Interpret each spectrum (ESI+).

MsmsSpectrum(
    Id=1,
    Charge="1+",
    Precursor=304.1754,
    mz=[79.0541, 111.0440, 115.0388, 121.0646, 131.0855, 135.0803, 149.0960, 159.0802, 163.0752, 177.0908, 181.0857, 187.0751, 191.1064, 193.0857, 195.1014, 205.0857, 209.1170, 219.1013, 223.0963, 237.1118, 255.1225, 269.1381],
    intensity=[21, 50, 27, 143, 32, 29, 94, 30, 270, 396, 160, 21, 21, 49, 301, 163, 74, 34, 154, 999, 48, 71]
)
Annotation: C14H26NO6+; most likely C14H22O6 as [M+NH4]+. No structure assigned. (p = 0.99). Eluted at 392 s.
Peak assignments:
- m/z 269.1381 C14H21O5+ loss of H2O + NH3
- m/z 255.1225 C13H19O5+ loss of CH7NO
- m/z 237.1118 C13H17O4+ loss of CH9NO2
- m/z 223.0963 C12H15O4+ loss of C2H11NO2
- m/z 209.1170 C12H17O3+ loss of C2H9NO3
- m/z 205.0857 C12H13O3+ loss of C2H13NO3
- m/z 195.1014 C11H15O3+
- m/z 193.0857 C11H13O3+
- m/z 177.0908 C11H13O2+
- m/z 163.0752 C10H11O2+
- m/z 149.0960 C10H13O+
- m/z 121.0646 C8H9O+
- m/z 111.0440 C6H7O2+

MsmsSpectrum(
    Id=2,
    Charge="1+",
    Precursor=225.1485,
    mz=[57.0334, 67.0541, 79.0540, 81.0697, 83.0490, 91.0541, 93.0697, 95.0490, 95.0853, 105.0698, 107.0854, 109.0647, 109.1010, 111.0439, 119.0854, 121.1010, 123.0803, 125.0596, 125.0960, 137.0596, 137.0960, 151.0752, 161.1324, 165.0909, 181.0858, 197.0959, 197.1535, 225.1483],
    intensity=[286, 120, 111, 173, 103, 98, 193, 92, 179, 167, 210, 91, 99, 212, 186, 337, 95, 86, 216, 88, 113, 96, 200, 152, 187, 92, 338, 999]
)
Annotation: The ion is C13H21O3+. (p = 1.00). Eluted at 393 s.
Peak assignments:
- m/z 225.1483 C13H21O3+ (precursor)
- m/z 197.1535 C12H21O2+ loss of CO
- m/z 181.0858 C10H13O3+ loss of C3H8
- m/z 165.0909 C10H13O2+ loss of C3H8O
- m/z 161.1324 C12H17+ loss of CH2O2 + H2O
- m/z 151.0752 C9H11O2+ loss of C4H10O
- m/z 137.0960 C9H13O+ loss of C4H8O2
- m/z 137.0596 C8H9O2+ loss of C5H12O
- m/z 125.0960 C8H13O+
- m/z 125.0596 C7H9O2+
- m/z 123.0803 C8H11O+
- m/z 121.1010 C9H13+
- m/z 119.0854 C9H11+
- m/z 111.0439 C6H7O2+
- m/z 109.1010 C8H13+
- m/z 109.0647 C7H9O+
- m/z 107.0854 C8H11+
- m/z 105.0698 C8H9+
- m/z 95.0853 C7H11+
- m/z 95.0490 C6H7O+
- m/z 93.0697 C7H9+
- m/z 91.0541 C7H7+
- m/z 83.0490 C5H7O+
- m/z 81.0697 C6H9+
- m/z 79.0540 C6H7+
- m/z 67.0541 C5H7+
- m/z 57.0334 C3H5O+

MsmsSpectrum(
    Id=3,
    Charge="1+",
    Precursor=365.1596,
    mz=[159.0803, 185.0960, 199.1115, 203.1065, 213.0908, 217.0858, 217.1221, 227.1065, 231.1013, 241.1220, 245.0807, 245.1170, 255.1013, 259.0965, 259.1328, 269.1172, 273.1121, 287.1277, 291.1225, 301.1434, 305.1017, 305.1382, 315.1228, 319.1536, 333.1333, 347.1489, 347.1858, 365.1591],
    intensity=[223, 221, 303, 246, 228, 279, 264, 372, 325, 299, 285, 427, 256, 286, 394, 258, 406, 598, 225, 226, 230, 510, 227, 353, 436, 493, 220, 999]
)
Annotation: C19H25O7+; most likely C19H24O7 as [M+H]+. No structure assigned. (p = 0.86). Eluted at 394 s.
Peak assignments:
- m/z 365.1591 C19H25O7+ (precursor)
- m/z 347.1489 C19H23O6+ loss of H2O
- m/z 333.1333 C18H21O6+ loss of CH4O
- m/z 319.1536 C18H23O5+ loss of CH2O2
- m/z 315.1228 C18H19O5+ loss of CH6O2
- m/z 305.1382 C17H21O5+ loss of C2H4O2
- m/z 305.1017 C16H17O6+ loss of C3H8O
- m/z 301.1434 C18H21O4+ loss of CH2O2 + H2O
- m/z 291.1225 C16H19O5+ loss of C3H6O2
- m/z 287.1277 C17H19O4+ loss of C2H6O3
- m/z 273.1121 C16H17O4+ loss of C3H8O3
- m/z 269.1172 C17H17O3+ loss of C2H8O4
- m/z 259.1328 C16H19O3+
- m/z 259.0965 C15H15O4+
- m/z 255.1013 C16H15O3+
- m/z 245.1170 C15H17O3+
- m/z 245.0807 C14H13O4+
- m/z 241.1220 C16H17O2+
- m/z 231.1013 C14H15O3+
- m/z 227.1065 C15H15O2+
- m/z 217.1221 C14H17O2+
- m/z 217.0858 C13H13O3+
- m/z 213.0908 C14H13O2+
- m/z 203.1065 C13H15O2+
- m/z 199.1115 C14H15O+
- m/z 185.0960 C13H13O+
- m/z 159.0803 C11H11O+

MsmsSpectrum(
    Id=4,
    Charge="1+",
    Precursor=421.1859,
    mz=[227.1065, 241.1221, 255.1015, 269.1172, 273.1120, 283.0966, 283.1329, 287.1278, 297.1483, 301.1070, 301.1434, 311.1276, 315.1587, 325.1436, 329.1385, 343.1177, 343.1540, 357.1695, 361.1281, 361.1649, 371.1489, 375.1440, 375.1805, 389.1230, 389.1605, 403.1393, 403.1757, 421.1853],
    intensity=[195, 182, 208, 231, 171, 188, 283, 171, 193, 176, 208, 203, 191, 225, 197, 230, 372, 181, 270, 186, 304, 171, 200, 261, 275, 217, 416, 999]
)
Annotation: C22H29O8+; most likely C22H28O8 as [M+H]+. No structure assigned. (p = 0.86). Eluted at 394 s.
Peak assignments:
- m/z 421.1853 C22H29O8+ (precursor)
- m/z 403.1757 C22H27O7+ loss of H2O
- m/z 375.1805 C21H27O6+ loss of CH2O2
- m/z 375.1440 C20H23O7+ loss of C2H6O
- m/z 371.1489 C21H23O6+ loss of CH6O2
- m/z 361.1649 C20H25O6+ loss of C2H4O2
- m/z 361.1281 C19H21O7+ loss of C3H8O
- m/z 357.1695 C21H25O5+ loss of CH2O2 + H2O
- m/z 343.1540 C20H23O5+ loss of C2H6O3
- m/z 343.1177 C19H19O6+ loss of C3H10O2
- m/z 329.1385 C19H21O5+ loss of C3H8O3
- m/z 325.1436 C20H21O4+ loss of C2H8O4
- m/z 315.1587 C19H23O4+
- m/z 311.1276 C19H19O4+
- m/z 301.1434 C18H21O4+
- m/z 301.1070 C17H17O5+
- m/z 297.1483 C19H21O3+
- m/z 287.1278 C17H19O4+
- m/z 283.1329 C18H19O3+
- m/z 273.1120 C16H17O4+
- m/z 269.1172 C17H17O3+
- m/z 255.1015 C16H15O3+
- m/z 241.1221 C16H17O2+
- m/z 227.1065 C15H15O2+

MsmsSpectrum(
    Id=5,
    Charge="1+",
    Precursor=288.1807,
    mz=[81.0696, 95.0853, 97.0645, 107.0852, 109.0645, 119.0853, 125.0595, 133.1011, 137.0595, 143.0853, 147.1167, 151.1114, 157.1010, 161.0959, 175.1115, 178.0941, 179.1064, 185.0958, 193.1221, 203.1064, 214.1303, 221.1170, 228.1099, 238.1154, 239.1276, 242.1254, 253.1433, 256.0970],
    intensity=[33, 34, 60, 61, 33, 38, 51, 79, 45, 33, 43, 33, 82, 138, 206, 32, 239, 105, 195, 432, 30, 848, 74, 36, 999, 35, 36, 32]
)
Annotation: The ion is C14H26NO5+. (p = 1.00). Eluted at 394 s.
Peak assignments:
- m/z 239.1276 C13H19O4+ loss of CH7NO
- m/z 221.1170 C13H17O3+ loss of CH9NO2
- m/z 203.1064 C13H15O2+ loss of CH11NO3
- m/z 193.1221 C12H17O2+ loss of C2H9NO3
- m/z 185.0958 C13H13O+
- m/z 179.1064 C11H15O2+
- m/z 175.1115 C12H15O+
- m/z 161.0959 C11H13O+
- m/z 157.1010 C12H13+
- m/z 147.1167 C11H15+
- m/z 137.0595 C8H9O2+
- m/z 133.1011 C10H13+
- m/z 125.0595 C7H9O2+
- m/z 107.0852 C8H11+
- m/z 97.0645 C6H9O+

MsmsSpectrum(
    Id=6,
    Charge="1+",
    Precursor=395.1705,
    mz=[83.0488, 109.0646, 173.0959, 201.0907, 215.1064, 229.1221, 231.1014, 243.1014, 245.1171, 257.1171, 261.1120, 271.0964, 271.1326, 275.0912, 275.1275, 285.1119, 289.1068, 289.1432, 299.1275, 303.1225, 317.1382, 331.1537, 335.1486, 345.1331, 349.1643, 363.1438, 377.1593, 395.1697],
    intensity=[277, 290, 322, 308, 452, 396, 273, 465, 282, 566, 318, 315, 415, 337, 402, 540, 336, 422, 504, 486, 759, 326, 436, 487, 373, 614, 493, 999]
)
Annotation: C20H27O8+; most likely C20H26O8 as [M+H]+. No structure assigned. (p = 0.96). Eluted at 395 s.
Peak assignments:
- m/z 395.1697 C20H27O8+ (precursor)
- m/z 377.1593 C20H25O7+ loss of H2O
- m/z 363.1438 C19H23O7+ loss of CH4O
- m/z 349.1643 C19H25O6+ loss of CH2O2
- m/z 345.1331 C19H21O6+ loss of CH6O2
- m/z 335.1486 C18H23O6+ loss of C2H4O2
- m/z 331.1537 C19H23O5+ loss of CH2O2 + H2O
- m/z 317.1382 C18H21O5+ loss of C2H6O3
- m/z 303.1225 C17H19O5+ loss of C3H8O3
- m/z 299.1275 C18H19O4+ loss of C2H8O4
- m/z 289.1432 C17H21O4+
- m/z 289.1068 C16H17O5+
- m/z 285.1119 C17H17O4+
- m/z 275.1275 C16H19O4+
- m/z 275.0912 C15H15O5+
- m/z 271.1326 C17H19O3+
- m/z 261.1120 C15H17O4+
- m/z 257.1171 C16H17O3+
- m/z 245.1171 C15H17O3+
- m/z 243.1014 C15H15O3+
- m/z 231.1014 C14H15O3+
- m/z 229.1221 C15H17O2+
- m/z 215.1064 C14H15O2+
- m/z 201.0907 C13H13O2+
- m/z 173.0959 C12H13O+
- m/z 109.0646 C7H9O+
- m/z 83.0488 C5H7O+

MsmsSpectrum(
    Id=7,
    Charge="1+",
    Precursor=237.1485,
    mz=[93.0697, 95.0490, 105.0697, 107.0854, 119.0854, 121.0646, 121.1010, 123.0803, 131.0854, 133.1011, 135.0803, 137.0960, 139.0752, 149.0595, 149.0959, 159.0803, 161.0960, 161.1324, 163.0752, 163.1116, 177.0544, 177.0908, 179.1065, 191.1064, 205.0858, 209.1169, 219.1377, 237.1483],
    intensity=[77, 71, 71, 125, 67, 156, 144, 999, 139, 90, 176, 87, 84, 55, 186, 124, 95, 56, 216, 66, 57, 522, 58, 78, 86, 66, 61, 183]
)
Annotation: C14H21O3+; most likely C14H20O3 as [M+H]+. No structure assigned. (p = 0.85). Eluted at 395 s.
Peak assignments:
- m/z 237.1483 C14H21O3+ (precursor)
- m/z 219.1377 C14H19O2+ loss of H2O
- m/z 209.1169 C12H17O3+ loss of C2H4
- m/z 191.1064 C12H15O2+ loss of C2H6O
- m/z 179.1065 C11H15O2+ loss of C3H6O
- m/z 177.0908 C11H13O2+ loss of C3H8O
- m/z 163.1116 C11H15O+ loss of C3H6O2
- m/z 163.0752 C10H11O2+ loss of C4H10O
- m/z 161.1324 C12H17+ loss of C2H4O3
- m/z 161.0960 C11H13O+ loss of C3H8O2
- m/z 159.0803 C11H11O+ loss of C3H10O2
- m/z 149.0959 C10H13O+ loss of C4H8O2
- m/z 149.0595 C9H9O2+ loss of C5H12O
- m/z 139.0752 C8H11O2+ loss of C6H10O
- m/z 137.0960 C9H13O+
- m/z 135.0803 C9H11O+
- m/z 133.1011 C10H13+
- m/z 131.0854 C10H11+
- m/z 123.0803 C8H11O+
- m/z 121.1010 C9H13+
- m/z 121.0646 C8H9O+
- m/z 119.0854 C9H11+
- m/z 107.0854 C8H11+
- m/z 105.0697 C8H9+
- m/z 95.0490 C6H7O+
- m/z 93.0697 C7H9+

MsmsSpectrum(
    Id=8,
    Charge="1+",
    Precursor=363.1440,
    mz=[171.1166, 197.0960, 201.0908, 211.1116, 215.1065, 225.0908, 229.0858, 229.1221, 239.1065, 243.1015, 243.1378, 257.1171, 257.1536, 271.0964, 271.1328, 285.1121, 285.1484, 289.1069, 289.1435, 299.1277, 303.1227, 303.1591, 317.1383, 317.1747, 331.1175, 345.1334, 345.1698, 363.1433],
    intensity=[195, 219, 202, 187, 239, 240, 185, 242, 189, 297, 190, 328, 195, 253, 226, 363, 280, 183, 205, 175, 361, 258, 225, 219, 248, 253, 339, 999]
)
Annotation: C19H23O7+; most likely C19H22O7 as [M+H]+. No structure assigned. (p = 0.92). Eluted at 395 s.
Peak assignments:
- m/z 363.1433 C19H23O7+ (precursor)
- m/z 345.1334 C19H21O6+ loss of H2O
- m/z 331.1175 C18H19O6+ loss of CH4O
- m/z 317.1383 C18H21O5+ loss of CH2O2
- m/z 303.1227 C17H19O5+ loss of C2H4O2
- m/z 299.1277 C18H19O4+ loss of CH2O2 + H2O
- m/z 289.1435 C17H21O4+ loss of C2H2O3
- m/z 289.1069 C16H17O5+ loss of C3H6O2
- m/z 285.1484 C18H21O3+ loss of CH2O4
- m/z 285.1121 C17H17O4+ loss of C2H6O3
- m/z 271.1328 C17H19O3+ loss of C2H4O4
- m/z 271.0964 C16H15O4+ loss of C3H8O3
- m/z 257.1536 C17H21O2+
- m/z 257.1171 C16H17O3+
- m/z 243.1378 C16H19O2+
- m/z 243.1015 C15H15O3+
- m/z 239.1065 C16H15O2+
- m/z 229.1221 C15H17O2+
- m/z 229.0858 C14H13O3+
- m/z 225.0908 C15H13O2+
- m/z 215.1065 C14H15O2+
- m/z 211.1116 C15H15O+
- m/z 201.0908 C13H13O2+
- m/z 197.0960 C14H13O+
- m/z 171.1166 C13H15+

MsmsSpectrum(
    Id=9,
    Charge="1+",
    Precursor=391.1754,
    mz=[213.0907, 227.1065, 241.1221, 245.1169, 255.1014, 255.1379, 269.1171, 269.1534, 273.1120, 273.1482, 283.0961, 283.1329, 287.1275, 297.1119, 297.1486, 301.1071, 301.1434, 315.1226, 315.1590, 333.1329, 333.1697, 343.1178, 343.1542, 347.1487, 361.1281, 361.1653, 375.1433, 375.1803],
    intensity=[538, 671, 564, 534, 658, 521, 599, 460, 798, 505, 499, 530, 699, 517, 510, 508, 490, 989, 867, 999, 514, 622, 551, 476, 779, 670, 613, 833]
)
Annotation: The ion is C21H27O7+. (p = 0.98). Eluted at 396 s.
Peak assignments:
- m/z 375.1433 C20H23O7+ loss of CH4
- m/z 361.1281 C19H21O7+ loss of C2H6
- m/z 347.1487 C19H23O6+ loss of C2H4O
- m/z 343.1542 C20H23O5+ loss of CH4O2
- m/z 343.1178 C19H19O6+ loss of C2H8O
- m/z 333.1697 C19H25O5+ loss of C2H2O2
- m/z 333.1329 C18H21O6+ loss of C3H6O
- m/z 315.1590 C19H23O4+ loss of C2H4O3
- m/z 315.1226 C18H19O5+ loss of C3H8O2
- m/z 301.1434 C18H21O4+ loss of C3H6O3
- m/z 301.1071 C17H17O5+ loss of C4H10O2
- m/z 297.1486 C19H21O3+ loss of C2H6O4
- m/z 297.1119 C18H17O4+ loss of C3H10O3
- m/z 287.1275 C17H19O4+
- m/z 283.1329 C18H19O3+
- m/z 273.1482 C17H21O3+
- m/z 273.1120 C16H17O4+
- m/z 269.1534 C18H21O2+
- m/z 269.1171 C17H17O3+
- m/z 255.1379 C17H19O2+
- m/z 255.1014 C16H15O3+
- m/z 245.1169 C15H17O3+
- m/z 241.1221 C16H17O2+
- m/z 227.1065 C15H15O2+
- m/z 213.0907 C14H13O2+

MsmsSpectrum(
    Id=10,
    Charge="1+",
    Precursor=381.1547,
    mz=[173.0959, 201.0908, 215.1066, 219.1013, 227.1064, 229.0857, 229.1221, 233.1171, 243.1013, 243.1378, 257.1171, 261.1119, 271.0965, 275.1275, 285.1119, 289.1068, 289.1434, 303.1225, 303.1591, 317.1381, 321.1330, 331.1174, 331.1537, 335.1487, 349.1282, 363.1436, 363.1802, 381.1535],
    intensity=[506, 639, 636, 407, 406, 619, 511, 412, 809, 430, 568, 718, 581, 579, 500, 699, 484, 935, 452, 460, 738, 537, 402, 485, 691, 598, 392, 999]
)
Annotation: C19H25O8+; most likely C19H24O8 as [M+H]+. No structure assigned. (p = 0.94). Eluted at 396 s.
Peak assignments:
- m/z 381.1535 C19H25O8+ (precursor)
- m/z 363.1436 C19H23O7+ loss of H2O
- m/z 349.1282 C18H21O7+ loss of CH4O
- m/z 335.1487 C18H23O6+ loss of CH2O2
- m/z 331.1174 C18H19O6+ loss of CH6O2
- m/z 321.1330 C17H21O6+ loss of C2H4O2
- m/z 317.1381 C18H21O5+ loss of CH2O2 + H2O
- m/z 303.1591 C18H23O4+ loss of CH2O4
- m/z 303.1225 C17H19O5+ loss of C2H6O3
- m/z 289.1434 C17H21O4+ loss of C2H4O4
- m/z 289.1068 C16H17O5+ loss of C3H8O3
- m/z 285.1119 C17H17O4+ loss of C2H8O4
- m/z 275.1275 C16H19O4+
- m/z 271.0965 C16H15O4+
- m/z 261.1119 C15H17O4+
- m/z 257.1171 C16H17O3+
- m/z 243.1378 C16H19O2+
- m/z 243.1013 C15H15O3+
- m/z 233.1171 C14H17O3+
- m/z 229.1221 C15H17O2+
- m/z 229.0857 C14H13O3+
- m/z 227.1064 C15H15O2+
- m/z 219.1013 C13H15O3+
- m/z 215.1066 C14H15O2+
- m/z 201.0908 C13H13O2+
- m/z 173.0959 C12H13O+

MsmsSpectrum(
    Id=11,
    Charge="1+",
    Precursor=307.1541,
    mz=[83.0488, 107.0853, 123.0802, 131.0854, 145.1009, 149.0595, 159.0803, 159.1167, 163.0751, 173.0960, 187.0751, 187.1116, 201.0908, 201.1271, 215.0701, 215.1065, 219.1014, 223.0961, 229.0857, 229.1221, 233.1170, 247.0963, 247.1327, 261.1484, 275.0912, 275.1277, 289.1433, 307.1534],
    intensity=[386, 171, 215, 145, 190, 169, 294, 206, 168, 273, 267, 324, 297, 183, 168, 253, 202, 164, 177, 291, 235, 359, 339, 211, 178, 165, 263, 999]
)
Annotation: The ion is C17H23O5+. (p = 1.00). Eluted at 396 s.
Peak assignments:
- m/z 307.1534 C17H23O5+ (precursor)
- m/z 289.1433 C17H21O4+ loss of H2O
- m/z 275.1277 C16H19O4+ loss of CH4O
- m/z 261.1484 C16H21O3+ loss of CH2O2
- m/z 247.1327 C15H19O3+ loss of C2H4O2
- m/z 247.0963 C14H15O4+ loss of C3H8O
- m/z 233.1170 C14H17O3+ loss of C3H6O2
- m/z 229.1221 C15H17O2+ loss of C2H6O3
- m/z 229.0857 C14H13O3+ loss of C3H10O2
- m/z 223.0961 C12H15O4+ loss of C5H8O
- m/z 219.1014 C13H15O3+ loss of C4H8O2
- m/z 215.1065 C14H15O2+ loss of C3H8O3
- m/z 201.1271 C14H17O+
- m/z 201.0908 C13H13O2+
- m/z 187.1116 C13H15O+
- m/z 187.0751 C12H11O2+
- m/z 173.0960 C12H13O+
- m/z 163.0751 C10H11O2+
- m/z 159.1167 C12H15+
- m/z 159.0803 C11H11O+
- m/z 149.0595 C9H9O2+
- m/z 145.1009 C11H13+
- m/z 131.0854 C10H11+
- m/z 123.0802 C8H11O+
- m/z 107.0853 C8H11+
- m/z 83.0488 C5H7O+

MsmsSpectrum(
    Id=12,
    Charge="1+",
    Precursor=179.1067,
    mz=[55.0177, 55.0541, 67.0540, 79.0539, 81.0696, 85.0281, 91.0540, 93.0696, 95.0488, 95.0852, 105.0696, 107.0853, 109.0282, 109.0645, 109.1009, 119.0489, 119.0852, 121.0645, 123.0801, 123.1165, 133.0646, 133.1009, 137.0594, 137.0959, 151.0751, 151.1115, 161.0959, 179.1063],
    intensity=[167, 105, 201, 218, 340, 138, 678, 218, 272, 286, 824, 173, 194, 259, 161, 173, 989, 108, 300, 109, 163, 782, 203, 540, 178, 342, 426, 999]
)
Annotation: The ion is C11H15O2+. (p = 1.00). Eluted at 397 s.
Peak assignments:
- m/z 179.1063 C11H15O2+ (precursor)
- m/z 161.0959 C11H13O+ loss of H2O
- m/z 151.1115 C10H15O+ loss of CO
- m/z 151.0751 C9H11O2+ loss of C2H4
- m/z 137.0959 C9H13O+ loss of C2H2O
- m/z 137.0594 C8H9O2+ loss of C3H6
- m/z 133.1009 C10H13+ loss of CH2O2
- m/z 133.0646 C9H9O+ loss of C2H6O
- m/z 123.1165 C9H15+ loss of C2O2
- m/z 123.0801 C8H11O+ loss of C3H4O
- m/z 121.0645 C8H9O+ loss of C3H6O
- m/z 119.0852 C9H11+ loss of C2H4O2
- m/z 119.0489 C8H7O+ loss of C3H8O
- m/z 109.1009 C8H13+ loss of C3H2O2
- m/z 109.0645 C7H9O+ loss of C4H6O
- m/z 109.0282 C6H5O2+ loss of C5H10
- m/z 107.0853 C8H11+ loss of C3H4O2
- m/z 105.0696 C8H9+ loss of C3H6O2
- m/z 95.0852 C7H11+ loss of C4H4O2
- m/z 95.0488 C6H7O+ loss of C5H8O
- m/z 93.0696 C7H9+ loss of C4H6O2
- m/z 91.0540 C7H7+ loss of C4H8O2
- m/z 85.0281 C4H5O2+ loss of C7H10
- m/z 81.0696 C6H9+ loss of C5H6O2
- m/z 79.0539 C6H7+
- m/z 67.0540 C5H7+
- m/z 55.0541 C4H7+
- m/z 55.0177 C3H3O+

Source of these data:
Instrument: Orbitrap Fusion Lumos
Method: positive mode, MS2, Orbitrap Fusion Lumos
Material: marine dissolved organic matter
Project: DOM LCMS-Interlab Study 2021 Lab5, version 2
